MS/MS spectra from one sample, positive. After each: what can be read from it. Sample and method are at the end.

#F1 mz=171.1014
m/z=55.0547; intensity=100.0; label=C4H7+ (C5H8O3 lost)
m/z=79.0544; intensity=30.2; label=C6H7+ (C3H8O3 lost)
m/z=81.0700; intensity=23.6; label=C6H9+ (C3H6O3 lost)
m/z=83.0855; intensity=70.7; label=C6H11+ (C3H4O3 lost)
m/z=93.0697; intensity=26.5; label=C7H9+ (C2H6O3 lost)
m/z=97.1011; intensity=80.3; label=C7H13+ (C2H2O3 lost)
m/z=107.0855; intensity=43.9; label=C8H11+ (CH2O2 + H2O lost)
m/z=111.0439; intensity=25.9; label=C6H7O2+ (C3H8O lost)
m/z=125.0960; intensity=31.7; label=C8H13O+ (CH2O2 lost)
m/z=128.0620; intensity=22.5
m/z=129.0697; intensity=53.6
m/z=139.0388; intensity=43.2
m/z=143.0853; intensity=98.5
m/z=156.0932; intensity=81.5
Interpretation: Composition C9H15O3+; not identified further. Likely class: Lactones. Confidence 1.00. tR 3.3 min.

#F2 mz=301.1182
m/z=123.0437; intensity=2.1
m/z=167.0702; intensity=3.0
m/z=210.0906; intensity=3.6
m/z=227.0820; intensity=7.9; label=C13H11N2O2+ (C3H6O2 lost)
m/z=227.1171; intensity=15.6; label=C14H15N2O+ (C2H2O3 lost)
m/z=240.0885; intensity=5.6
m/z=241.0955; intensity=5.0
m/z=255.1125; intensity=100.0; label=C15H15N2O2+ (CH2O2 lost)
m/z=257.1285; intensity=2.3
m/z=283.1072; intensity=7.2; label=C16H15N2O3+ (H2O lost)
Interpretation: C16H17N2O4+; most likely C16H16N2O4 as [M+H]+. No structure assigned. Confidence 0.83. tR 3.3 min.
Ranked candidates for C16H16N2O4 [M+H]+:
C=CC1=C(C)C(=CC2=C(C)C(=CCC(=O)O)C(=O)N2)NC1=O (in silico): 0.05
C=CC1=C(C)C(=O)NC1=CC1=C(C)C(=CCC(=O)O)C(=O)N1 (in silico): 0.05
something else: 0.90

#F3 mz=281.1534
m/z=81.0699; intensity=4.5; label=C6H9+
m/z=95.0853; intensity=4.9; label=C7H11+ (C12H10O2 lost)
m/z=105.0696; intensity=4.1; label=C8H9+ (C11H12O2 lost)
m/z=107.0490; intensity=100.0; label=C7H7O+ (C12H14O lost)
m/z=121.0646; intensity=10.6; label=C8H9O+ (C11H12O lost)
m/z=127.1118; intensity=4.6; label=C8H15O+ (C11H6O lost)
m/z=133.0646; intensity=78.8; label=C9H9O+ (C10H12O lost)
m/z=145.0649; intensity=6.0; label=C10H9O+ (C9H12O lost)
m/z=147.0802; intensity=47.5; label=C10H11O+ (C9H10O lost)
m/z=161.0959; intensity=10.2; label=C11H13O+ (C8H8O lost)
m/z=173.0962; intensity=6.3; label=C12H13O+ (C7H8O lost)
m/z=187.1115; intensity=40.7; label=C13H15O+ (C6H6O lost)
m/z=245.1536; intensity=9.6
m/z=263.1629; intensity=8.0
Interpretation: Composition C19H21O2+; not identified further. Confidence 0.98. tR 3.3 min.

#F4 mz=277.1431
m/z=99.0439; intensity=46.7; label=C5H7O2+ (C11H14O2 lost)
m/z=107.0853; intensity=47.7; label=C8H11+ (C8H10O4 lost)
m/z=109.0647; intensity=57.5; label=C7H9O+ (C9H12O3 lost)
m/z=123.0804; intensity=50.1; label=C8H11O+ (C8H10O3 lost)
m/z=125.0958; intensity=63.2; label=C8H13O+ (C8H8O3 lost)
m/z=135.0802; intensity=79.3; label=C9H11O+ (C7H10O3 lost)
m/z=149.0960; intensity=50.7; label=C10H13O+ (C6H8O3 lost)
m/z=159.1167; intensity=54.8; label=C12H15+ (C4H6O4 lost)
m/z=161.0959; intensity=39.9; label=C11H13O+ (C5H8O3 lost)
m/z=199.1115; intensity=46.8; label=C14H15O+ (C2H6O3 lost)
m/z=201.1270; intensity=47.3; label=C14H17O+ (C2H4O3 lost)
m/z=259.1327; intensity=97.1; label=C16H19O3+ (H2O lost)
m/z=259.1689; intensity=42.6
m/z=277.1426; intensity=100.0; label=precursor
Interpretation: Composition C16H21O4+; not identified further. Confidence 0.98. tR 3.4 min.

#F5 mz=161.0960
m/z=81.0700; intensity=1.2; label=C6H9+ (C5H4O lost)
m/z=91.0541; intensity=4.0; label=C7H7+ (C4H6O lost)
m/z=93.0699; intensity=1.4; label=C7H9+ (C4H4O lost)
m/z=105.0698; intensity=19.8; label=C8H9+ (C3H4O lost)
m/z=115.0541; intensity=1.2; label=C9H7+ (C2H6O lost)
m/z=117.0698; intensity=1.2; label=C9H9+ (C2H4O lost)
m/z=119.0854; intensity=7.6; label=C9H11+ (C2H2O lost)
m/z=121.0646; intensity=2.9; label=C8H9O+ (C3H4 lost)
m/z=128.0617; intensity=1.2
m/z=133.0646; intensity=4.9; label=C9H9O+ (C2H4 lost)
m/z=133.1010; intensity=13.8
m/z=143.0854; intensity=2.7; label=C11H11+ (H2O lost)
m/z=146.0724; intensity=7.3; label=C10H10O+•
m/z=161.0959; intensity=100.0; label=precursor
Interpretation: Composition C11H13O+; not identified further. Confidence 1.00. May be an in-source fragment of F4. tR 3.4 min.

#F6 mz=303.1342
m/z=81.0700; intensity=2.0
m/z=95.0855; intensity=2.1
m/z=107.0853; intensity=2.2
m/z=123.0439; intensity=2.1
m/z=137.0596; intensity=2.2
m/z=151.0384; intensity=3.2
m/z=153.0543; intensity=3.6
m/z=212.1066; intensity=2.6
m/z=214.1222; intensity=2.4
m/z=229.1335; intensity=18.0; label=C14H17N2O+ (C2H2O3 lost)
m/z=257.1282; intensity=100.0; label=C15H17N2O2+ (CH2O2 lost)
m/z=259.1443; intensity=2.9
m/z=285.1225; intensity=8.3; label=C16H17N2O3+ (H2O lost)
m/z=303.1315; intensity=13.3; label=precursor
Interpretation: C16H19N2O4+; most likely C16H18N2O4 as [M+H]+. No structure assigned. Confidence 0.89. tR 3.4 min.
Ranked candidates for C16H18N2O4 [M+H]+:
C=CC1=C(C)C(=CC2=C(C)C(CCC(=O)O)C(=O)N2)NC1=O: 0.10
CCC1=C(C)C(=O)NC1=CC1=NC(=O)C(CCC(=O)O)=C1C (in silico): 0.07
something else: 0.83

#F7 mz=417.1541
m/z=117.0697; intensity=2.1
m/z=145.0647; intensity=3.8
m/z=167.0701; intensity=100.0; label=C9H11O3+
m/z=173.0595; intensity=21.0; label=C11H9O2+
m/z=181.0492; intensity=20.2; label=C9H9O4+
m/z=191.0697; intensity=3.5
m/z=205.0855; intensity=4.8; label=C12H13O3+
m/z=233.0805; intensity=9.2; label=C13H13O4+ (C9H12O4 lost)
m/z=235.0963; intensity=4.0
m/z=387.1438; intensity=8.4; label=C21H23O7+ (CH2O lost)
m/z=417.1534; intensity=17.8; label=precursor
Interpretation: Composition C22H25O8+; not identified further. Likely class: Furanoid lignans. Confidence 0.99. tR 3.4 min.

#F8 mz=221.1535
m/z=67.0545; intensity=45.3; label=C5H7+ (C9H14O2 lost)
m/z=93.0698; intensity=32.7; label=C7H9+ (C7H12O2 lost)
m/z=105.0698; intensity=49.6; label=C8H9+ (C6H12O2 lost)
m/z=109.1011; intensity=31.6; label=C8H13+ (C6H8O2 lost)
m/z=119.0854; intensity=64.6; label=C9H11+ (C5H10O2 lost)
m/z=123.0803; intensity=53.0; label=C8H11O+ (C6H10O lost)
m/z=133.1009; intensity=43.0
m/z=137.0959; intensity=37.5; label=C9H13O+ (C5H8O lost)
m/z=161.0959; intensity=59.4; label=C11H13O+ (C3H8O lost)
m/z=161.1323; intensity=68.8; label=C12H17+ (C2H4O2 lost)
m/z=175.1478; intensity=32.2; label=C13H19+ (CH2O2 lost)
m/z=193.1583; intensity=31.9; label=C13H21O+ (CO lost)
m/z=203.1427; intensity=36.5; label=C14H19O+ (H2O lost)
m/z=221.1528; intensity=100.0; label=precursor
Interpretation: Composition C14H21O2+; not identified further. Confidence 1.00. tR 3.4 min.

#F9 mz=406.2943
m/z=121.1008; intensity=20.6
m/z=145.1007; intensity=28.8; label=C11H13+
m/z=147.1166; intensity=26.0; label=C11H15+
m/z=161.1321; intensity=23.1; label=C12H17+
m/z=253.1576; intensity=17.5
m/z=271.1687; intensity=20.0
m/z=307.2412; intensity=35.2; label=C23H31+ (CH9NO4 lost)
m/z=325.2523; intensity=56.5; label=C23H33O+ (CH7NO3 lost)
m/z=335.2366; intensity=39.8; label=C24H31O+ (H9NO3 lost)
m/z=341.2468; intensity=29.6; label=C23H33O2+ (CH7NO2 lost)
m/z=353.2469; intensity=100.0; label=C24H33O2+ (2 H2O + NH3 lost)
m/z=371.2575; intensity=39.2; label=C24H35O3+ (H2O + NH3 lost)
m/z=388.2856; intensity=36.6
m/z=406.2962; intensity=48.5; label=precursor
Interpretation: Composition C24H40NO4+; not identified further. Likely class: Steroids and steroid derivatives. Confidence 1.00. tR 3.4 min.

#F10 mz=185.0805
m/z=110.0361; intensity=7.7
m/z=111.0439; intensity=2.2; label=C6H7O2+ (C3H6O2 lost)
m/z=125.0596; intensity=47.6; label=C7H9O2+ (C2H4O2 lost)
m/z=139.0387; intensity=4.8; label=C7H7O3+ (C2H6O lost)
m/z=153.0544; intensity=100.0; label=C8H9O3+ (CH4O lost)
m/z=154.0622; intensity=32.0; label=C8H10O3+•
m/z=170.0571; intensity=5.4
m/z=185.0806; intensity=30.4; label=precursor
Interpretation: C9H12O4, seen as [M+H]+. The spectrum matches 3,4,5-Trimethoxyphenol, COc1cc(O)cc(OC)c1OC (MSI level 2). (Benzenoids / Phenols). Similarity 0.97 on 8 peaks. tR 3.4 min.

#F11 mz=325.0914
m/z=69.0337; intensity=5.1; label=C4H5O+
m/z=81.0335; intensity=37.5; label=C5H5O+
m/z=81.0699; intensity=2.6
m/z=93.0696; intensity=2.5
m/z=95.0490; intensity=3.4
m/z=97.0282; intensity=3.4
m/z=99.0439; intensity=4.0
m/z=109.0282; intensity=17.0; label=C6H5O2+
m/z=140.0466; intensity=7.0
m/z=155.0702; intensity=6.4; label=C8H11O3+ (C7H6O5 lost)
m/z=171.0650; intensity=2.5
m/z=181.0492; intensity=100.0; label=C9H9O4+ (C6H8O4 lost)
m/z=199.0601; intensity=3.0
m/z=325.0914; intensity=24.9; label=precursor
Interpretation: Composition C15H17O8+; not identified further. Confidence 0.97. tR 3.5 min.
Ranked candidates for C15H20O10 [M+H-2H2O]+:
COc1cc(C(=O)OCC2OC(O)C(O)C(O)C2O)cc(OC)c1O: 0.16
something else: 0.84

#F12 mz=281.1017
m/z=135.0802; intensity=5.6; label=C9H11O+ (C5H6O5 lost)
m/z=147.0802; intensity=12.2; label=C10H11O+ (C4H6O5 lost)
m/z=155.0337; intensity=6.0; label=C7H7O4+ (C7H10O2 lost)
m/z=161.0594; intensity=23.3; label=C10H9O2+ (C4H8O4 lost)
m/z=165.0544; intensity=15.9; label=C9H9O3+ (C5H8O3 lost)
m/z=175.0751; intensity=7.6; label=C11H11O2+ (C3H6O4 lost)
m/z=177.0907; intensity=44.0; label=C11H13O2+ (C3H4O4 lost)
m/z=179.0700; intensity=73.5; label=C10H11O3+ (C4H6O3 lost)
m/z=193.0854; intensity=6.8; label=C11H13O3+ (C3H4O3 lost)
m/z=195.1012; intensity=4.4; label=C11H15O3+ (C3H2O3 lost)
m/z=203.0699; intensity=100.0; label=C12H11O3+ (C2H6O3 lost)
m/z=211.0598; intensity=6.2; label=C10H11O5+ (C4H6O lost)
m/z=221.0806; intensity=57.8; label=C12H13O4+ (C2H4O2 lost)
m/z=239.0910; intensity=35.9; label=C12H15O5+ (C2H2O lost)
Interpretation: C14H17O6+; most likely C14H16O6 as [M+H]+. No structure assigned. Confidence 0.80. tR 3.5 min.

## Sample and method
Source given for the study: environmental samples
Acquired on: Q Exactive
Study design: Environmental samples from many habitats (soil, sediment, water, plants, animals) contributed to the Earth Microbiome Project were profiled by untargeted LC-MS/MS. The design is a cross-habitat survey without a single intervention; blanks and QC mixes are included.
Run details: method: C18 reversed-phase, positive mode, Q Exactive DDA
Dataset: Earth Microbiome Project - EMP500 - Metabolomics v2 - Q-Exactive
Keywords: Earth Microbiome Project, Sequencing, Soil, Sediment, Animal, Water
